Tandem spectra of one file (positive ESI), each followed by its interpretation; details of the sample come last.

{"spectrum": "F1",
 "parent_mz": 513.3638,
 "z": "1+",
 "peakList": [[87.0443,16.15,"C4H7O2+"],[87.0807,7.81,"C5H11O+"],[89.0600,100.00,"C4H9O2+"],[101.0600,10.75,"C5H9O2+"],[103.0756,63.67,"C5H11O2+"],[115.1120,17.27,"C7H15O+"],[117.0549,6.62,"C5H9O3+"],[117.0910,6.85,"C6H13O2+"],[131.0707,5.22,"C6H11O3+"],[131.1067,6.48,"C7H15O2+"],[133.0862,55.08],[147.1018,7.67,"C7H15O3+"],[159.1384,52.29,"C9H19O2+"],[177.1127,10.93,"C8H17O4+"]]}
-> Ion formula C25H53O10+; adduct and structure open. Class: Organooxygen compounds. Elutes at 8.2 min.

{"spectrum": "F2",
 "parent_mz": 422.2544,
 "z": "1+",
 "peakList": [[89.0600,3.05],[107.0493,4.94,"C7H7O+"],[133.0861,2.37],[135.0807,61.08,"C9H11O+"],[161.0964,2.13],[179.1070,100.00,"C11H15O2+"],[223.1334,64.01,"C13H19O3+"],[267.1596,6.96,"C15H23O4+"],[422.2517,2.01,"precursor"]]}
-> Ion formula C23H36NO6+; adduct and structure open. Elutes at 8.3 min.

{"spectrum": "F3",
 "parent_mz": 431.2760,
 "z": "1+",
 "peakList": [[81.0702,14.78,"C6H9+"],[88.0395,34.03,"C3H6NO2+"],[95.0857,15.15,"C7H11+"],[97.0650,15.93,"C6H9O+"],[106.0501,31.98,"C3H8NO3+"],[115.0756,100.00,"C6H11O2+"],[118.0501,73.97,"C4H8NO3+"],[129.0912,92.29,"C7H13O2+"],[137.1328,45.85,"C10H17+"],[147.1019,76.22,"C7H15O3+"],[180.1386,77.98,"C11H18NO+"],[242.1755,44.38,"C13H24NO3+"],[285.1815,90.28,"C14H25N2O4+"],[359.2046,42.82]]}
-> Likely formula C21H38N2O7 ([M+H]+, ion C21H39N2O7+). Elutes at 8.3 min.

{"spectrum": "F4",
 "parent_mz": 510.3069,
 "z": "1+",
 "peakList": [[89.0599,24.19],[107.0493,4.44,"C7H7O+"],[133.0652,2.80],[133.0862,23.54],[135.0807,70.21,"C9H11O+"],[161.0964,12.07,"C11H13O+"],[179.1069,14.34,"C11H15O2+"],[205.1228,3.18],[223.1334,100.00,"C13H19O3+"],[267.1596,80.57,"C15H23O4+"],[311.1862,12.38,"C17H27O5+"]]}
-> Ion formula C27H44NO8+; adduct and structure open. Class: Benzene and substituted derivatives. Elutes at 8.5 min.

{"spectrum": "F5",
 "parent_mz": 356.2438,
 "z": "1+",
 "peakList": [[79.0546,15.34,"C6H7+"],[81.0702,8.39,"C6H9+"],[85.0286,28.20,"C4H5O2+"],[93.0701,20.64,"C7H9+"],[95.0857,8.51,"C7H11+"],[107.0857,17.58,"C8H11+"],[109.1014,7.09,"C8H13+"],[117.0548,9.39,"C5H9O3+"],[135.1170,41.85,"C10H15+"],[153.1277,57.37,"C10H17O+"],[232.1186,8.60,"C10H18NO5+"],[279.1600,7.06,"C16H23O4+ (C3H11NO lost)"],[321.2067,10.31,"C19H29O4+ (H2O + NH3 lost)"],[356.2477,100.00,"precursor"]]}
-> Level 3: CAR 12:2;O | C19H33NO5 | [M+H]+. The places of the oxygens and of any double bond are not determined. Elutes at 8.6 min.

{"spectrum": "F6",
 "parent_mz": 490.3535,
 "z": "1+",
 "peakList": [[100.0759,4.47,"C5H10NO+"],[121.0650,6.54,"C8H9O+"],[147.1171,3.73],[159.1172,3.64],[161.0965,5.03,"C11H13O+"],[161.1327,16.35,"C12H17+"],[165.0913,3.99],[255.2112,17.11,"C19H27+"],[273.2218,40.65,"C19H29O+"],[383.2952,25.00,"C26H39O2+"],[412.3217,23.74,"C27H42NO2+ (C2H6O3 lost)"],[430.3324,100.00,"C27H44NO3+ (C2H4O2 lost)"],[472.3432,9.63,"C29H46NO4+ (H2O lost)"],[490.3537,66.50,"precursor"]]}
-> Ion formula C29H48NO5+; adduct and structure open. Class: Steroids and steroid derivatives. Elutes at 8.6 min.

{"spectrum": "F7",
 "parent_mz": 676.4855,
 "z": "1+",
 "peakList": [[83.0858,7.07,"C6H11+"],[87.0443,10.58,"C4H7O2+"],[87.0807,6.36,"C5H11O+"],[89.0599,100.00,"C4H9O2+"],[101.0599,6.16,"C5H9O2+"],[101.0963,26.76,"C6H13O+"],[103.0755,9.97,"C5H11O2+"],[117.0912,8.92,"C6H13O2+"],[131.1069,9.69,"C7H15O2+"],[133.0861,21.90],[145.1226,34.59,"C8H17O2+"],[159.1382,7.59,"C9H19O2+"],[177.1126,6.18,"C8H17O4+"],[189.1489,12.82,"C10H21O3+"]]}
-> Likely formula C32H66O13 ([M+NH4]+, ion C32H70NO13+). Class: Organooxygen compounds. Elutes at 8.6 min.
Candidates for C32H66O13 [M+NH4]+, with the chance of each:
  CCCCOCCOCCOCCOCCOCCOCCOCCOCCOCCOCCOCCOCCOCCCC (0.23)
  none of these (0.77)

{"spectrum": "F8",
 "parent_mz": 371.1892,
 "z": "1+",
 "peakList": [[85.1014,11.62,"C6H13+"],[131.0857,14.62,"C10H11+"],[145.1014,17.00,"C11H13+"],[151.0215,9.98,"C8H7OS+"],[171.0113,51.81,"C7H7O3S+"],[185.0270,100.00,"C8H9O3S+"],[195.0477,11.23,"C10H11O2S+"],[199.0426,47.73,"C9H11O3S+"],[209.0634,11.59,"C11H13O2S+"],[213.0583,31.49,"C10H13O3S+"],[227.0740,15.44,"C11H15O3S+"],[241.0895,11.69,"C12H17O3S+"],[259.2062,15.65,"C18H27O+"],[357.1737,56.98,"C18H29O5S+ (CH2 lost)"]]}
-> Likely formula C19H30O5S ([M+H]+, ion C19H31O5S+). Class: Benzene and substituted derivatives. Elutes at 8.8 min.

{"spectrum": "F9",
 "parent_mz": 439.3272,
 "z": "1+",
 "peakList": [[87.0443,8.22,"C4H7O2+"],[87.0807,12.60,"C5H11O+"],[89.0599,70.80,"C4H9O2+"],[101.0599,9.58,"C5H9O2+"],[101.0962,6.20,"C6H13O+"],[103.0756,100.00,"C5H11O2+"],[115.1120,38.72,"C7H15O+"],[117.0912,7.77,"C6H13O2+"],[131.1069,10.31,"C7H15O2+"],[133.0861,16.36],[147.1018,14.55,"C7H15O3+"],[159.1383,63.72,"C9H19O2+"],[173.1539,7.44,"C10H21O2+"],[191.1282,5.08,"C9H19O4+"]]}
-> Likely formula C22H46O8 ([M+H]+, ion C22H47O8+). Class: Organooxygen compounds. Elutes at 8.8 min.
Candidates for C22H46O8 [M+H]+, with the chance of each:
  CCCCOCCOCCOCCOCCOCCOCCOCCOCCCC (0.10)
  none of these (0.90)

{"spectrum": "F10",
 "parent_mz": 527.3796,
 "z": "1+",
 "peakList": [[87.0443,13.59,"C4H7O2+"],[87.0807,8.50,"C5H11O+"],[89.0599,100.00,"C4H9O2+"],[101.0599,10.71,"C5H9O2+"],[103.0755,63.13,"C5H11O2+"],[115.1120,26.44,"C7H15O+"],[117.0912,9.34,"C6H13O2+"],[131.1069,6.09,"C7H15O2+"],[133.0861,51.86],[145.1225,4.17,"C8H17O2+"],[147.1019,8.34,"C7H15O3+"],[159.1383,42.65,"C9H19O2+"],[173.1540,7.31,"C10H21O2+"],[177.1126,10.69,"C8H17O4+"]]}
-> Ion formula C26H55O10+; adduct and structure open. Class: Organooxygen compounds. Elutes at 8.8 min.

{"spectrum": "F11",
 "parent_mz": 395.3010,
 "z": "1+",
 "peakList": [[87.0443,5.00,"C4H7O2+"],[87.0807,9.84,"C5H11O+"],[89.0599,57.76,"C4H9O2+"],[101.0600,11.28,"C5H9O2+"],[101.0963,4.80,"C6H13O+"],[103.0756,100.00,"C5H11O2+"],[115.1120,44.14,"C7H15O+"],[117.0912,8.35,"C6H13O2+"],[131.1069,10.93,"C7H15O2+"],[145.1226,4.77,"C8H17O2+"],[147.1019,24.57,"C7H15O3+"],[159.1383,59.28,"C9H19O2+"],[173.1540,16.21,"C10H21O2+"],[205.1439,5.11,"C10H21O4+"]]}
-> Likely formula C20H42O7 ([M+H]+, ion C20H43O7+). Class: Organooxygen compounds. Elutes at 8.9 min.

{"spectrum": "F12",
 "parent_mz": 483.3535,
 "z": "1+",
 "peakList": [[87.0444,12.54,"C4H7O2+"],[87.0807,9.97,"C5H11O+"],[89.0599,100.00,"C4H9O2+"],[101.0600,8.93,"C5H9O2+"],[103.0756,50.59,"C5H11O2+"],[115.1120,35.13,"C7H15O+"],[117.0548,12.28,"C5H9O3+"],[117.0912,18.73,"C6H13O2+"],[131.0705,7.32,"C6H11O3+"],[133.0862,53.52],[147.1019,12.09,"C7H15O3+"],[159.1383,27.91,"C9H19O2+"],[173.1540,13.61,"C10H21O2+"],[177.1127,6.22,"C8H17O4+"]]}
-> Likely formula C24H50O9 ([M+H]+, ion C24H51O9+). Class: Organooxygen compounds. Elutes at 8.9 min.

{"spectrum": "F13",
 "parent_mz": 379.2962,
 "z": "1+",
 "peakList": [[81.0702,7.89,"C6H9+"],[87.0807,7.03,"C5H11O+"],[89.0599,6.20],[95.0857,5.69,"C7H11+"],[97.0650,10.81,"C6H9O+"],[109.1014,5.71,"C8H13+"],[115.0756,9.75,"C6H11O2+"],[129.0912,100.00,"C7H13O2+"],[147.0807,6.90,"C10H11O+"],[245.1905,5.18,"C17H25O+"],[273.1854,7.10],[344.2592,20.32,"C22H34NO2+ (H2O + NH3 lost)"],[361.2855,42.46,"C22H37N2O2+ (H2O lost)"],[379.2971,7.21,"precursor"]]}
-> Best ion formula, uncertain: C22H39N2O3+. Elutes at 9.1 min.

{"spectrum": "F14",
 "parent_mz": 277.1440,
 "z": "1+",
 "peakList": [[151.0756,11.19,"C9H11O2+"],[165.0913,29.03,"C10H13O2+"],[189.0913,28.10,"C12H13O2+ (C4H8O2 lost)"],[189.1275,12.99,"C13H17O+ (C3H4O3 lost)"],[193.0498,10.50],[203.1069,20.72,"C13H15O2+ (C3H6O2 lost)"],[213.1277,15.09,"C15H17O+ (CH2O2 + H2O lost)"],[215.1071,24.61],[217.1227,29.47,"C14H17O2+ (C2H4O2 lost)"],[226.0993,10.52],[231.1384,100.00,"C15H19O2+ (CH2O2 lost)"],[241.1227,37.84,"C16H17O2+ (2 H2O lost)"],[259.1334,80.03,"C16H19O3+ (H2O lost)"],[277.1439,31.13,"precursor"]]}
-> Level 3: related to the [M+H-H2O]+ ion of artemisinin, CC1CCC2C(C)C(=O)OC3OC4(C)CCC1C32OO4, with +C (+12.0000 Da). Ion formula C16H21O4+. The scaffold is a hypothesis. Elutes at 9.1 min.

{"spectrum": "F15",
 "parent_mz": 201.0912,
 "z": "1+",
 "peakList": [[81.0702,7.12,"C6H9+"],[91.0544,4.68,"C7H7+"],[105.0701,5.95,"C8H9+ (C5H4O2 lost)"],[107.0857,7.63],[109.1014,13.53],[123.1171,5.37],[133.1015,24.51],[141.1276,5.01],[144.0573,11.76,"C10H8O+•"],[145.1014,6.20,"C11H13+ (C2O2 lost)"],[151.1121,17.00],[159.0808,59.42,"C11H11O+ (C2H2O lost)"],[159.1167,3.90],[201.0914,100.00,"precursor"]]}
-> Ion formula C13H13O2+; adduct and structure open. Class: Naphthalenes. Elutes at 9.1 min.

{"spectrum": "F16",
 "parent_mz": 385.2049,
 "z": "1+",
 "peakList": [[85.1014,16.50,"C6H13+"],[117.0701,13.62,"C9H9+"],[131.0857,19.30,"C10H11+"],[145.1014,22.73,"C11H13+"],[151.0215,13.29,"C8H7OS+"],[171.0113,63.48,"C7H7O3S+"],[185.0270,100.00,"C8H9O3S+"],[195.0477,15.70,"C10H11O2S+"],[199.0426,58.01,"C9H11O3S+"],[209.0634,16.59,"C11H13O2S+"],[213.0583,40.31,"C10H13O3S+"],[227.0741,24.90,"C11H15O3S+"],[241.0896,13.65,"C12H17O3S+"],[371.1894,70.51,"C19H31O5S+ (CH2 lost)"]]}
-> Likely formula C20H32O5S ([M+H]+, ion C20H33O5S+). Elutes at 9.1 min.

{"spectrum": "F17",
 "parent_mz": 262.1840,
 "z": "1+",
 "peakList": [[81.0702,8.76,"C6H9+"],[83.0858,7.03,"C6H11+"],[93.0700,11.47,"C7H9+"],[95.0856,11.33,"C7H11+"],[97.0649,14.56,"C6H9O+"],[107.0856,13.64,"C8H11+"],[109.1013,5.89,"C8H13+"],[111.1169,6.04,"C8H15+"],[135.1170,69.78,"C10H15+"],[143.0891,54.64,"C8H15S+"],[153.1276,100.00,"C10H17O+"],[185.0998,9.45,"C10H17OS+ (C3H11NO lost)"],[185.1539,35.77,"C11H21O2+ (C2H7NS lost)"],[245.1574,69.34,"C13H25O2S+ (NH3 lost)"]]}
-> Formula C13H27NO2S ([M+H]+), rings plus double bonds: 1. No structure assigned. Elutes at 9.2 min.

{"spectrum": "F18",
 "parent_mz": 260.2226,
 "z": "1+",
 "peakList": [[81.0702,4.69,"C6H9+"],[88.0759,100.00,"C4H10NO+"],[95.0857,2.54,"C7H11+"],[106.0865,22.40,"C4H12NO2+"],[123.1170,6.41,"C9H15+"],[134.0717,4.63],[183.1383,3.63],[199.1696,60.99,"C12H23O2+ (C2H7NO lost)"],[219.1018,2.35],[242.2753,2.26],[260.2227,37.45,"precursor"]]}
-> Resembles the [M+H]+ spectrum of Lauryl diethanolamide (CCCCCCCCCCCC(=O)N(CCO)CCO, m/z 288.2533); the precursor differs by -C2H4. So [M+H]+ of C14H29NO3. The scaffold is a hypothesis. Elutes at 9.2 min.

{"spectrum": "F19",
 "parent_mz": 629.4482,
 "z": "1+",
 "peakList": [[87.0443,16.89,"C4H7O2+"],[87.0807,10.41,"C5H11O+"],[89.0599,100.00,"C4H9O2+"],[101.0599,13.46,"C5H9O2+"],[101.0963,9.00,"C6H13O+"],[103.0755,70.46,"C5H11O2+"],[115.1120,22.51,"C7H15O+"],[117.0912,9.14,"C6H13O2+"],[131.1069,16.43,"C7H15O2+"],[133.0861,36.11],[145.1225,10.53,"C8H17O2+"],[147.1019,12.16,"C7H15O3+"],[159.1382,50.00,"C9H19O2+"],[177.1125,5.39,"C8H17O4+"]]}
-> Ion formula C31H65O12+; adduct and structure open. Elutes at 9.3 min.

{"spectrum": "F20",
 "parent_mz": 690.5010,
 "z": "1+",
 "peakList": [[87.0443,17.32,"C4H7O2+"],[87.0807,10.28,"C5H11O+"],[89.0599,100.00,"C4H9O2+"],[101.0599,11.38,"C5H9O2+"],[101.0963,8.59,"C6H13O+"],[103.0755,76.86,"C5H11O2+"],[115.1119,34.35,"C7H15O+"],[117.0911,14.11,"C6H13O2+"],[131.1069,17.00,"C7H15O2+"],[133.0861,56.40],[145.1226,8.79,"C8H17O2+"],[147.1018,12.47,"C7H15O3+"],[159.1383,81.40,"C9H19O2+"],[177.1124,14.59,"C8H17O4+"]]}
-> Likely formula C33H68O13 ([M+NH4]+, ion C33H72NO13+). Class: Organooxygen compounds. Elutes at 9.3 min.

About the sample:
Source given for the study: environmental samples
Mass spectrometer: Q Exactive
Study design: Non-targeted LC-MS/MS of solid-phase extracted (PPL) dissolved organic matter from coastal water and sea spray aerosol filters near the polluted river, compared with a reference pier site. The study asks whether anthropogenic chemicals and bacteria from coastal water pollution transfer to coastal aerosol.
Preparation in this study: Water and aerosol filter extracts cleaned up by PPL solid-phase extraction, analysed by non-targeted LC-MS/MS on a Q Exactive.
Material: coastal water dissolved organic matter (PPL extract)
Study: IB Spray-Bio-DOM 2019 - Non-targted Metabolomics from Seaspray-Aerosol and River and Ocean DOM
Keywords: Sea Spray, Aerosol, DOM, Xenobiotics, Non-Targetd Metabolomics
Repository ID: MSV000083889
